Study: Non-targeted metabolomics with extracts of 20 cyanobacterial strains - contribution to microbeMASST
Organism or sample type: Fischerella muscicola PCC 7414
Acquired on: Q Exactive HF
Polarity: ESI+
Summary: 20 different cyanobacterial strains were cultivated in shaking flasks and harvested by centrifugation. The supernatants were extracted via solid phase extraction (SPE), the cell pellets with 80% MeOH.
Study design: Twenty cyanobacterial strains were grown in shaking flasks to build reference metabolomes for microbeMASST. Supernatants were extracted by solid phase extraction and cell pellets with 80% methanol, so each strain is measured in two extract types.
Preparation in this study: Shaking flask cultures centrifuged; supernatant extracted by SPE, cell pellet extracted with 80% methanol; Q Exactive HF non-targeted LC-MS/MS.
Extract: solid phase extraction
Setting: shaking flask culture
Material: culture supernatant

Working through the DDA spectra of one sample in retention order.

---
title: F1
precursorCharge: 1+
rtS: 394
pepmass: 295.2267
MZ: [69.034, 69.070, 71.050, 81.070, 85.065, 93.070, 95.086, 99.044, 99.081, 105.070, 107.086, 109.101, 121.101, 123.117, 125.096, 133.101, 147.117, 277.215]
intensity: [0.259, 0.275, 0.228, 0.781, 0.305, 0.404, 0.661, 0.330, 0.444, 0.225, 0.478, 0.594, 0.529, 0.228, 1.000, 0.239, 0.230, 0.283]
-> The ion is C18H31O3+. Estimated probability 1.00.
Peak assignments: 69.034: C4H5O+; 69.070: C5H9+; 71.050: C4H7O+; 81.070: C6H9+; 85.065: C5H9O+; 93.070: C7H9+; 95.086: C7H11+; 99.044: C5H7O2+; 99.081: C6H11O+; 105.070: C8H9+; 107.086: C8H11+; 109.101: C8H13+; 121.101: C9H13+; 123.117: C9H15+; 125.096: C8H13O+; 133.101: C10H13+; 147.117: C11H15+

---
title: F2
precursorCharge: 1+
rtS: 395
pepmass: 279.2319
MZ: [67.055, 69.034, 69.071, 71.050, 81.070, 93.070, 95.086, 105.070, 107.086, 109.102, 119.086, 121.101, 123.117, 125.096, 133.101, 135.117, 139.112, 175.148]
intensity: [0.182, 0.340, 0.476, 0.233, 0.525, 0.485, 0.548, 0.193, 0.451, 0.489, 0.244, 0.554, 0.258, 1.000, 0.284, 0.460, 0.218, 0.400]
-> The ion is C18H31O2+. Class: Fatty Acyls. Estimated probability 1.00.
Peak assignments: 67.055: C5H7+; 69.034: C4H5O+; 69.071: C5H9+; 71.050: C4H7O+; 81.070: C6H9+; 93.070: C7H9+; 95.086: C7H11+; 105.070: C8H9+; 107.086: C8H11+; 109.102: C8H13+; 119.086: C9H11+; 121.101: C9H13+; 123.117: C9H15+; 125.096: C8H13O+; 133.101: C10H13+; 135.117: C10H15+; 139.112: C9H15O+; 175.148: C13H19+

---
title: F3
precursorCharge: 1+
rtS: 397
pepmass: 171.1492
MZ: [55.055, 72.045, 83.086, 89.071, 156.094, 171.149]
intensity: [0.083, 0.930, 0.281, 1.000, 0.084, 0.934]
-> Ion C9H19N2O+, likely [M+H]+ of C9H18N2O; structure open. Estimated probability 0.90.
Ranked candidates for C9H18N2O [M+H]+: 28% 3-Cyclohexyl-1,1-dimethylurea, CN(C)C(=O)NC1CCCCC1; 72% none of these
Peak assignments: 55.055: C4H7+; 72.045: C3H6NO+ (loss of C6H13N); 83.086: C6H11+ (loss of C3H8N2O); 89.071: C3H9N2O+ (loss of C6H10); 171.149: C9H19N2O+ precursor

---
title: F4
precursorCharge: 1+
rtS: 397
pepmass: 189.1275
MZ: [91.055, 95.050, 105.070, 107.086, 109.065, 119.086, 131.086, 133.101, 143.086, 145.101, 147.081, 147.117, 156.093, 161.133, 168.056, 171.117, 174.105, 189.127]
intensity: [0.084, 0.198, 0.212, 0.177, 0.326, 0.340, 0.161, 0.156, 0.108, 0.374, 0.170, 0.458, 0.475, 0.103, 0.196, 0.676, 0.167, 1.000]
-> The ion is C13H17O+. Estimated probability 1.00.
Peak assignments: 91.055: C7H7+ (loss of C6H10O); 95.050: C6H7O+ (loss of C7H10); 105.070: C8H9+ (loss of C5H8O); 107.086: C8H11+ (loss of C5H6O); 109.065: C7H9O+ (loss of C6H8); 119.086: C9H11+ (loss of C4H6O); 131.086: C10H11+ (loss of C3H6O); 133.101: C10H13+ (loss of C3H4O); 143.086: C11H11+ (loss of C2H6O); 145.101: C11H13+ (loss of C2H4O); 147.081: C10H11O+ (loss of C3H6); 147.117: C11H15+ (loss of C2H2O); 156.093: C12H12+•; 161.133: C12H17+ (loss of CO); 171.117: C13H15+ (loss of H2O); 174.105: C12H14O+•; 189.127: C13H17O+ precursor

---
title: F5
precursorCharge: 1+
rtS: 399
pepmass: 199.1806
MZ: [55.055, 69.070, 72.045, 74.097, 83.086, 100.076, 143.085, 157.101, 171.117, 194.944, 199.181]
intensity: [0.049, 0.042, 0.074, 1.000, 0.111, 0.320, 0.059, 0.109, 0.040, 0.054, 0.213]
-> Ion C11H23N2O+, likely [M+H]+ of C11H22N2O; structure open. Class: Organic carbonic acids and derivatives. Estimated probability 0.94.
Ranked candidates for C11H22N2O [M+H]+: 20% 3-cyclohexyl-1,1-diethylurea, CCN(CC)C(=O)NC1CCCCC1; 80% none of these
Peak assignments: 55.055: C4H7+; 69.070: C5H9+; 72.045: C3H6NO+; 74.097: C4H12N+; 83.086: C6H11+; 100.076: C5H10NO+ (loss of C6H13N); 199.181: C11H23N2O+ precursor

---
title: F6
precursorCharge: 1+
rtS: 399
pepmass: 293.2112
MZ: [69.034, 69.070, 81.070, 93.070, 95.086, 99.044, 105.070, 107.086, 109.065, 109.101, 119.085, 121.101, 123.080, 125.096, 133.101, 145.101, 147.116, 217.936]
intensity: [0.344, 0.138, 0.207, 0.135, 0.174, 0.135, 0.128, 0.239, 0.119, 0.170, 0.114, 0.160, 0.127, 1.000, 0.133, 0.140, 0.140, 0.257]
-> The ion is C18H29O3+. Estimated probability 1.00.
Peak assignments: 69.034: C4H5O+; 69.070: C5H9+; 81.070: C6H9+; 93.070: C7H9+; 95.086: C7H11+; 99.044: C5H7O2+; 105.070: C8H9+; 107.086: C8H11+; 109.065: C7H9O+; 109.101: C8H13+; 119.085: C9H11+; 121.101: C9H13+; 123.080: C8H11O+; 125.096: C8H13O+; 133.101: C10H13+; 145.101: C11H13+; 147.116: C11H15+

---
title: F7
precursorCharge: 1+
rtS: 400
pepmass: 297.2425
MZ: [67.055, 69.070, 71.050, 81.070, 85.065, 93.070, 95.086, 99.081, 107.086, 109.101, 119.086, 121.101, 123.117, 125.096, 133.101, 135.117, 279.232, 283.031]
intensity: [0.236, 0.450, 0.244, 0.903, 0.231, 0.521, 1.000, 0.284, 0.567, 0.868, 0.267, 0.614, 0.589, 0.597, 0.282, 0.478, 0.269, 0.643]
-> The ion is C18H33O3+. Estimated probability 0.99.
Peak assignments: 67.055: C5H7+; 69.070: C5H9+; 71.050: C4H7O+; 81.070: C6H9+; 85.065: C5H9O+; 93.070: C7H9+; 95.086: C7H11+; 99.081: C6H11O+; 107.086: C8H11+; 109.101: C8H13+; 119.086: C9H11+; 121.101: C9H13+; 123.117: C9H15+; 125.096: C8H13O+; 133.101: C10H13+; 135.117: C10H15+; 279.232: C18H31O2+ (loss of H2O)

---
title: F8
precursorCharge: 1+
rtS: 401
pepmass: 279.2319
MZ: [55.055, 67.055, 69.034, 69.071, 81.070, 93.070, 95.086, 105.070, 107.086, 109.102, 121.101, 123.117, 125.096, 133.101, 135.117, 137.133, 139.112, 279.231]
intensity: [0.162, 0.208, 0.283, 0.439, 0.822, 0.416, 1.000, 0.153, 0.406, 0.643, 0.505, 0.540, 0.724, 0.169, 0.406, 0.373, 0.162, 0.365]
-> Precursor ion composition C18H31O2+; no structure assigned. Co-elutes with F7, which gives this ion as a fragment: possibly formed in the source.
Peak assignments: 55.055: C4H7+; 67.055: C5H7+; 69.034: C4H5O+; 69.071: C5H9+; 81.070: C6H9+; 93.070: C7H9+; 95.086: C7H11+; 105.070: C8H9+; 107.086: C8H11+; 109.102: C8H13+; 121.101: C9H13+; 123.117: C9H15+; 125.096: C8H13O+; 133.101: C10H13+; 135.117: C10H15+; 137.133: C10H17+; 139.112: C9H15O+; 279.231: C18H31O2+ precursor

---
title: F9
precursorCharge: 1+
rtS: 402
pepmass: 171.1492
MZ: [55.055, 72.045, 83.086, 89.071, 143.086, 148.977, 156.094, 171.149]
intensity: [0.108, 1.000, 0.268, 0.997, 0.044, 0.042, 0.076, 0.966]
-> Ion C9H19N2O+, likely [M+H]+ of C9H18N2O; structure open. Estimated probability 0.90.
Ranked candidates for C9H18N2O [M+H]+: 28% 3-Cyclohexyl-1,1-dimethylurea, CN(C)C(=O)NC1CCCCC1; 72% none of these
Peak assignments: 55.055: C4H7+; 72.045: C3H6NO+ (loss of C6H13N); 83.086: C6H11+ (loss of C3H8N2O); 89.071: C3H9N2O+ (loss of C6H10); 171.149: C9H19N2O+ precursor

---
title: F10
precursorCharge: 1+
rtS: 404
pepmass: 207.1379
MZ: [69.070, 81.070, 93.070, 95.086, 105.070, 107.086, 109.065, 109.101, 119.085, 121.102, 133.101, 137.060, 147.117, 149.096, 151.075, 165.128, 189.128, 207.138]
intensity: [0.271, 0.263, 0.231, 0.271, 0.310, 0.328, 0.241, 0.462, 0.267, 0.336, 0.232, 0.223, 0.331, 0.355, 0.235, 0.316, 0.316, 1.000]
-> The ion is C13H19O2+. Estimated probability 0.99.
Peak assignments: 69.070: C5H9+; 81.070: C6H9+; 93.070: C7H9+; 95.086: C7H11+; 105.070: C8H9+; 107.086: C8H11+; 109.065: C7H9O+ (loss of C6H10O); 109.101: C8H13+ (loss of C5H6O2); 119.085: C9H11+ (loss of C4H8O2); 121.102: C9H13+ (loss of C4H6O2); 133.101: C10H13+ (loss of C3H6O2); 137.060: C8H9O2+ (loss of C5H10); 147.117: C11H15+ (loss of C2H4O2); 149.096: C10H13O+ (loss of C3H6O); 151.075: C9H11O2+ (loss of C4H8); 165.128: C11H17O+ (loss of C2H2O); 189.128: C13H17O+ (loss of H2O); 207.138: C13H19O2+ precursor

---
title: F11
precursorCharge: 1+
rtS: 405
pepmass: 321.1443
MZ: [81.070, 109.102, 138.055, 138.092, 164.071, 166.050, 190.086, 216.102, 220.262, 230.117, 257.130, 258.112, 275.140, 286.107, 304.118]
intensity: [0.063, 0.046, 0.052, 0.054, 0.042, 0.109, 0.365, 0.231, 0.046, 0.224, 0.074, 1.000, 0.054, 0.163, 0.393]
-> The ion is C16H21N2O5+. Estimated probability 1.00.
Peak assignments: 81.070: C6H9+; 109.102: C8H13+; 138.055: C7H8NO2+; 138.092: C8H12NO+; 164.071: C9H10NO2+; 166.050: C8H8NO3+; 190.086: C11H12NO2+; 216.102: C13H14NO2+; 230.117: C14H16NO2+ (loss of C2H5NO3); 257.130: C15H17N2O2+ (loss of CH2O2 + H2O); 258.112: C15H16NO3+ (loss of CH5NO2); 275.140: C15H19N2O3+ (loss of CH2O2); 286.107: C16H16NO4+ (loss of H2O + NH3); 304.118: C16H18NO5+ (loss of NH3)

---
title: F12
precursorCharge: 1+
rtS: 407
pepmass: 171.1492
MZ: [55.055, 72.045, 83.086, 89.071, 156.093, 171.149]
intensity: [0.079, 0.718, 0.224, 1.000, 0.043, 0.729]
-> Ion C9H19N2O+, likely [M+H]+ of C9H18N2O; structure open. Estimated probability 0.90.
Ranked candidates for C9H18N2O [M+H]+: 28% 3-Cyclohexyl-1,1-dimethylurea, CN(C)C(=O)NC1CCCCC1; 72% none of these
Peak assignments: 55.055: C4H7+; 72.045: C3H6NO+ (loss of C6H13N); 83.086: C6H11+ (loss of C3H8N2O); 89.071: C3H9N2O+ (loss of C6H10); 171.149: C9H19N2O+ precursor

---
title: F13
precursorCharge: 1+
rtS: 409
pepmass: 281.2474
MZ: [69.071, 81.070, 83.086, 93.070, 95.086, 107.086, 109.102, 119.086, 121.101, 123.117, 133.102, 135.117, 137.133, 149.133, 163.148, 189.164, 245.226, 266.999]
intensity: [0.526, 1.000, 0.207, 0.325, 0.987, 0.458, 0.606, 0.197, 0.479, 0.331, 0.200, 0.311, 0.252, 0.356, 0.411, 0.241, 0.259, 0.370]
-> The ion is C18H33O2+. Estimated probability 1.00.
Peak assignments: 69.071: C5H9+; 81.070: C6H9+; 83.086: C6H11+; 93.070: C7H9+; 95.086: C7H11+; 107.086: C8H11+; 109.102: C8H13+; 119.086: C9H11+; 121.101: C9H13+; 123.117: C9H15+; 133.102: C10H13+; 135.117: C10H15+; 137.133: C10H17+; 149.133: C11H17+; 163.148: C12H19+; 245.226: C18H29+ (loss of 2 H2O)

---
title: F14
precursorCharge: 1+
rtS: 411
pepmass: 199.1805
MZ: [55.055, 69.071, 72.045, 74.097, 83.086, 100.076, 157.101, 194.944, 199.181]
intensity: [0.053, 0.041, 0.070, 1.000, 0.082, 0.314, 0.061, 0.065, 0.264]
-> Ion C11H23N2O+, likely [M+H]+ of C11H22N2O; structure open. Class: Organic carbonic acids and derivatives. Estimated probability 0.94.
Ranked candidates for C11H22N2O [M+H]+: 20% 3-cyclohexyl-1,1-diethylurea, CCN(CC)C(=O)NC1CCCCC1; 80% none of these
Peak assignments: 55.055: C4H7+; 69.071: C5H9+; 72.045: C3H6NO+; 74.097: C4H12N+; 83.086: C6H11+; 100.076: C5H10NO+ (loss of C6H13N); 199.181: C11H23N2O+ precursor

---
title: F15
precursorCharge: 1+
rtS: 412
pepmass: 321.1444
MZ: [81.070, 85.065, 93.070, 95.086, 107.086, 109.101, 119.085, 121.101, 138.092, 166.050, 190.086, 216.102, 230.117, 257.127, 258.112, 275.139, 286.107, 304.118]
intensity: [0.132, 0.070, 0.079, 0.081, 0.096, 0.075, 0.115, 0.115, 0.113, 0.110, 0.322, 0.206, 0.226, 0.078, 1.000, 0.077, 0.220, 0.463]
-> The ion is C16H21N2O5+. Estimated probability 1.00.
Peak assignments: 81.070: C6H9+; 85.065: C5H9O+; 93.070: C7H9+; 95.086: C7H11+; 107.086: C8H11+; 109.101: C8H13+; 119.085: C9H11+; 121.101: C9H13+; 138.092: C8H12NO+; 166.050: C8H8NO3+; 190.086: C11H12NO2+; 216.102: C13H14NO2+; 258.112: C15H16NO3+ (loss of CH5NO2); 275.139: C15H19N2O3+ (loss of CH2O2)

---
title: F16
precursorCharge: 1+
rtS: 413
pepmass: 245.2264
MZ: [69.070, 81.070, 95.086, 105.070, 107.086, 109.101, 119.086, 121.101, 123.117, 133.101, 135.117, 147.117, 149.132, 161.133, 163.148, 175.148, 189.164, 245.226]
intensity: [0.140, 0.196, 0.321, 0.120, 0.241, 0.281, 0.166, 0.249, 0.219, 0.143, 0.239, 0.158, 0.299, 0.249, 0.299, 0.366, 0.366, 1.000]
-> The ion is C18H29+. Estimated probability 1.00.
Peak assignments: 69.070: C5H9+; 81.070: C6H9+; 95.086: C7H11+; 105.070: C8H9+; 107.086: C8H11+; 109.101: C8H13+; 119.086: C9H11+; 121.101: C9H13+; 123.117: C9H15+; 133.101: C10H13+; 135.117: C10H15+; 147.117: C11H15+ (loss of C7H14); 149.132: C11H17+ (loss of C7H12); 161.133: C12H17+ (loss of C6H12); 163.148: C12H19+ (loss of C6H10); 175.148: C13H19+ (loss of C5H10); 189.164: C14H21+ (loss of C4H8); 245.226: C18H29+ precursor

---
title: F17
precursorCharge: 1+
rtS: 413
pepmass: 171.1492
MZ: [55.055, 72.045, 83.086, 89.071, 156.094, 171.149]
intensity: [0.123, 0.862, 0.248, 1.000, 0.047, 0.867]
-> Ion C9H19N2O+, likely [M+H]+ of C9H18N2O; structure open. Estimated probability 0.90.
Ranked candidates for C9H18N2O [M+H]+: 28% 3-Cyclohexyl-1,1-dimethylurea, CN(C)C(=O)NC1CCCCC1; 72% none of these
Peak assignments: 55.055: C4H7+; 72.045: C3H6NO+ (loss of C6H13N); 83.086: C6H11+ (loss of C3H8N2O); 89.071: C3H9N2O+ (loss of C6H10); 171.149: C9H19N2O+ precursor

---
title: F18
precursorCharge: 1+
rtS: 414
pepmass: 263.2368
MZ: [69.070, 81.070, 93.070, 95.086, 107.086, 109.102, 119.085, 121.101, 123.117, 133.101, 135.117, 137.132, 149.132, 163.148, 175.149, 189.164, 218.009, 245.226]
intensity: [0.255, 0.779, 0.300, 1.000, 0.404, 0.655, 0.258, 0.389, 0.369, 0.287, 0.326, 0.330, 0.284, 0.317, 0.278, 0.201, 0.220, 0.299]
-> The ion is C18H31O+. Class: Prenol lipids. Estimated probability 1.00.
Ranked candidates for C18H30O [M+H]+: 9% CC(=O)CCC1(C)C(C)CC=C2C1CCCC2(C)C; 8% C=C1CCC2C(C)(C)CCCC2(C)C1CCC(C)=O; 4% CC(=O)CCC1(C)C(C)CCC2(C)C(C)=CCCC21; 3% 6-methyl-8-(2,6,6-trimethylcyclohexen-1-yl)oct-5-en-2-one, CC(=O)CCC=C(C)CCC1=C(C)CCCC1(C)C; 76% none of these
Peak assignments: 69.070: C5H9+; 81.070: C6H9+; 93.070: C7H9+; 95.086: C7H11+; 107.086: C8H11+; 109.102: C8H13+; 119.085: C9H11+; 121.101: C9H13+; 123.117: C9H15+; 133.101: C10H13+; 135.117: C10H15+; 137.132: C10H17+; 149.132: C11H17+; 163.148: C12H19+; 175.149: C13H19+ (loss of C5H12O); 189.164: C14H21+ (loss of C4H10O)

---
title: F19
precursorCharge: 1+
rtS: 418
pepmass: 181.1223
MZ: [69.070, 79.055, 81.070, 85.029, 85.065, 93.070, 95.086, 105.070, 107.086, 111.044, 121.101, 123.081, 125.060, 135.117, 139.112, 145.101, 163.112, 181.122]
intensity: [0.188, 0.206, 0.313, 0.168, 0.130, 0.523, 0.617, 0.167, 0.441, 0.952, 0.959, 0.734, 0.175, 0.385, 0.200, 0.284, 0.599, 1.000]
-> The ion is C11H17O2+. Estimated probability 1.00.
Peak assignments: 69.070: C5H9+; 79.055: C6H7+; 81.070: C6H9+; 85.029: C4H5O2+ (loss of C7H12); 85.065: C5H9O+ (loss of C6H8O); 93.070: C7H9+ (loss of C4H8O2); 95.086: C7H11+ (loss of C4H6O2); 105.070: C8H9+ (loss of C3H8O2); 107.086: C8H11+ (loss of C3H6O2); 111.044: C6H7O2+ (loss of C5H10); 121.101: C9H13+ (loss of C2H4O2); 123.081: C8H11O+ (loss of C3H6O); 125.060: C7H9O2+ (loss of C4H8); 135.117: C10H15+ (loss of CH2O2); 139.112: C9H15O+ (loss of C2H2O); 145.101: C11H13+ (loss of 2 H2O); 163.112: C11H15O+ (loss of H2O); 181.122: C11H17O2+ precursor

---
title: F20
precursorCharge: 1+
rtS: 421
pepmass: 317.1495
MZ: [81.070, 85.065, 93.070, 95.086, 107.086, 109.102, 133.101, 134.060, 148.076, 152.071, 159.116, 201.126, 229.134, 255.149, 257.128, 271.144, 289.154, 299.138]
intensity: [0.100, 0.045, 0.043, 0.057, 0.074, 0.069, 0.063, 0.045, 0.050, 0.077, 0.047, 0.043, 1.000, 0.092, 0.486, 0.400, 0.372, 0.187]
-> The ion is C17H21N2O4+. Estimated probability 0.99.
Peak assignments: 81.070: C6H9+; 85.065: C5H9O+; 93.070: C7H9+; 95.086: C7H11+; 107.086: C8H11+; 109.102: C8H13+; 133.101: C10H13+; 134.060: C8H8NO+; 148.076: C9H10NO+; 152.071: C8H10NO2+; 229.134: C14H17N2O+ (loss of C3H4O3); 255.149: C16H19N2O+ (loss of CH2O3); 271.144: C16H19N2O2+ (loss of CH2O2)

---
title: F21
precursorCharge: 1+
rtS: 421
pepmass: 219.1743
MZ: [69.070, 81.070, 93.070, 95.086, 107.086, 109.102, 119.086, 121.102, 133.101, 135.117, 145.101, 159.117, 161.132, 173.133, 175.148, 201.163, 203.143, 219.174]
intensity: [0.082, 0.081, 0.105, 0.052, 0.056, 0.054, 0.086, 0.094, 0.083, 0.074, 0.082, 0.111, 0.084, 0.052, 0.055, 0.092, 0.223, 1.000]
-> The ion is C15H23O+. Estimated probability 1.00.
Peak assignments: 69.070: C5H9+; 81.070: C6H9+; 93.070: C7H9+; 95.086: C7H11+; 107.086: C8H11+; 109.102: C8H13+; 119.086: C9H11+; 121.102: C9H13+ (loss of C6H10O); 133.101: C10H13+ (loss of C5H10O); 135.117: C10H15+ (loss of C5H8O); 145.101: C11H13+ (loss of C4H10O); 159.117: C12H15+ (loss of C3H8O); 161.132: C12H17+ (loss of C3H6O); 173.133: C13H17+ (loss of C2H6O); 203.143: C14H19O+ (loss of CH4); 219.174: C15H23O+ precursor

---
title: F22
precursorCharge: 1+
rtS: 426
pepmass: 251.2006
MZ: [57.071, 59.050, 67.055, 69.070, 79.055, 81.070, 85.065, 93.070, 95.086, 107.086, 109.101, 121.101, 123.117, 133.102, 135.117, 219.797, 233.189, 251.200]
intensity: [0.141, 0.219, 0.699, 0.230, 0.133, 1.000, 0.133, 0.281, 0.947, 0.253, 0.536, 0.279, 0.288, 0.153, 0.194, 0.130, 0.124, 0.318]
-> The ion is C16H27O2+. Class: Fatty Acyls. Estimated probability 1.00.
Peak assignments: 57.071: C4H9+; 59.050: C3H7O+; 67.055: C5H7+; 69.070: C5H9+; 79.055: C6H7+; 81.070: C6H9+; 85.065: C5H9O+; 93.070: C7H9+; 95.086: C7H11+; 107.086: C8H11+; 109.101: C8H13+; 121.101: C9H13+; 123.117: C9H15+; 133.102: C10H13+; 135.117: C10H15+; 251.200: C16H27O2+ precursor

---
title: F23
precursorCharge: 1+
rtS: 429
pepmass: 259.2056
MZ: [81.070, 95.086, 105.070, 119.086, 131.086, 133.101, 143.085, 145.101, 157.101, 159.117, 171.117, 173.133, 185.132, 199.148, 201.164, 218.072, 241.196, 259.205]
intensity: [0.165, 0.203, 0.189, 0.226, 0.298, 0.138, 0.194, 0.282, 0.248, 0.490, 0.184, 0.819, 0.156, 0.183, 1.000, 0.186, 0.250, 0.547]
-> The ion is C18H27O+. Estimated probability 1.00.
Peak assignments: 81.070: C6H9+; 95.086: C7H11+; 105.070: C8H9+; 119.086: C9H11+; 131.086: C10H11+; 133.101: C10H13+; 143.085: C11H11+; 145.101: C11H13+; 157.101: C12H13+; 159.117: C12H15+; 171.117: C13H15+ (loss of C5H12O); 173.133: C13H17+ (loss of C5H10O); 185.132: C14H17+ (loss of C4H10O); 199.148: C15H19+ (loss of C3H8O); 201.164: C15H21+ (loss of C3H6O); 241.196: C18H25+ (loss of H2O); 259.205: C18H27O+ precursor

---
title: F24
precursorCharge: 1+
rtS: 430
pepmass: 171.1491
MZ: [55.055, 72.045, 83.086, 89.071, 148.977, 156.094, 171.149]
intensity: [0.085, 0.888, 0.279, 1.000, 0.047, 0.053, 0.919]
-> Ion C9H19N2O+, likely [M+H]+ of C9H18N2O; structure open. Estimated probability 0.90.
Ranked candidates for C9H18N2O [M+H]+: 28% 3-Cyclohexyl-1,1-dimethylurea, CN(C)C(=O)NC1CCCCC1; 72% none of these
Peak assignments: 55.055: C4H7+; 72.045: C3H6NO+ (loss of C6H13N); 83.086: C6H11+ (loss of C3H8N2O); 89.071: C3H9N2O+ (loss of C6H10); 171.149: C9H19N2O+ precursor

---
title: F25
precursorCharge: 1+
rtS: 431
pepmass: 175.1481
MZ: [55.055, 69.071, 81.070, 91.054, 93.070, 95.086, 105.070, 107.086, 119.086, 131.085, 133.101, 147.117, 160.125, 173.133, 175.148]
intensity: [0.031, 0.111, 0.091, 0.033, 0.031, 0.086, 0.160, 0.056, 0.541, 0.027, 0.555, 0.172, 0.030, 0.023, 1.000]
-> The ion is C13H19+. Estimated probability 1.00.
Peak assignments: 55.055: C4H7+; 69.071: C5H9+; 81.070: C6H9+ (loss of C7H10); 91.054: C7H7+ (loss of C6H12); 93.070: C7H9+ (loss of C6H10); 95.086: C7H11+ (loss of C6H8); 105.070: C8H9+ (loss of C5H10); 107.086: C8H11+ (loss of C5H8); 119.086: C9H11+ (loss of C4H8); 131.085: C10H11+ (loss of C3H8); 133.101: C10H13+ (loss of C3H6); 147.117: C11H15+ (loss of C2H4); 175.148: C13H19+ precursor

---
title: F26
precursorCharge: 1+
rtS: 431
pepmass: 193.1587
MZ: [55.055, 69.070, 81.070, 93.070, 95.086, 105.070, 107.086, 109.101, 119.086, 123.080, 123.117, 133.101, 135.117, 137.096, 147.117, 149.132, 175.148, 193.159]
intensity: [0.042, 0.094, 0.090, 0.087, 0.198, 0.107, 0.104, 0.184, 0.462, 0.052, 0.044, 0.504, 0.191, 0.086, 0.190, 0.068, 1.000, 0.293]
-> The ion is C13H21O+. Estimated probability 1.00.
Peak assignments: 55.055: C4H7+; 69.070: C5H9+; 81.070: C6H9+; 93.070: C7H9+; 95.086: C7H11+ (loss of C6H10O); 105.070: C8H9+ (loss of C5H12O); 107.086: C8H11+ (loss of C5H10O); 109.101: C8H13+ (loss of C5H8O); 119.086: C9H11+ (loss of C4H10O); 123.080: C8H11O+ (loss of C5H10); 123.117: C9H15+ (loss of C4H6O); 133.101: C10H13+ (loss of C3H8O); 135.117: C10H15+ (loss of C3H6O); 137.096: C9H13O+ (loss of C4H8); 147.117: C11H15+ (loss of C2H6O); 149.132: C11H17+ (loss of C2H4O); 175.148: C13H19+ (loss of H2O); 193.159: C13H21O+ precursor

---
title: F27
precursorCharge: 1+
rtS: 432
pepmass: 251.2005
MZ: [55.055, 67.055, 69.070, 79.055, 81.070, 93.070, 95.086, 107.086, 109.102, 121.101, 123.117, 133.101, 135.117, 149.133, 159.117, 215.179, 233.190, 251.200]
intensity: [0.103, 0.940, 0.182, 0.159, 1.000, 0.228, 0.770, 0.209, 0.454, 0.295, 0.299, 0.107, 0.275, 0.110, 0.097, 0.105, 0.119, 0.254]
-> The ion is C16H27O2+. Class: Fatty Acyls. Estimated probability 1.00.
Peak assignments: 55.055: C4H7+; 67.055: C5H7+; 69.070: C5H9+; 79.055: C6H7+; 81.070: C6H9+; 93.070: C7H9+; 95.086: C7H11+; 107.086: C8H11+; 109.102: C8H13+; 121.101: C9H13+; 123.117: C9H15+; 133.101: C10H13+; 135.117: C10H15+; 149.133: C11H17+; 215.179: C16H23+ (loss of 2 H2O); 251.200: C16H27O2+ precursor

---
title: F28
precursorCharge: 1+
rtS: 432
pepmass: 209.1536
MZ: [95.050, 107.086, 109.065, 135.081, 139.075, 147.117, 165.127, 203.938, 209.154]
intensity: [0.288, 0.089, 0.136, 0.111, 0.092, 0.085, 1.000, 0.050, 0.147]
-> The ion is C13H21O2+. Estimated probability 0.99.
Peak assignments: 95.050: C6H7O+; 107.086: C8H11+; 109.065: C7H9O+; 135.081: C9H11O+ (loss of C4H10O); 139.075: C8H11O2+ (loss of C5H10); 147.117: C11H15+ (loss of C2H6O2); 165.127: C11H17O+ (loss of C2H4O); 209.154: C13H21O2+ precursor

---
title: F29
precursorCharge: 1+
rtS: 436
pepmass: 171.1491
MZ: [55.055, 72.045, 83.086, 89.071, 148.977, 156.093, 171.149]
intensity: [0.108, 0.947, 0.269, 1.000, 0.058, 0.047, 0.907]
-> Ion C9H19N2O+, likely [M+H]+ of C9H18N2O; structure open. Estimated probability 0.90.
Ranked candidates for C9H18N2O [M+H]+: 28% 3-Cyclohexyl-1,1-dimethylurea, CN(C)C(=O)NC1CCCCC1; 72% none of these
Peak assignments: 55.055: C4H7+; 72.045: C3H6NO+ (loss of C6H13N); 83.086: C6H11+ (loss of C3H8N2O); 89.071: C3H9N2O+ (loss of C6H10); 171.149: C9H19N2O+ precursor
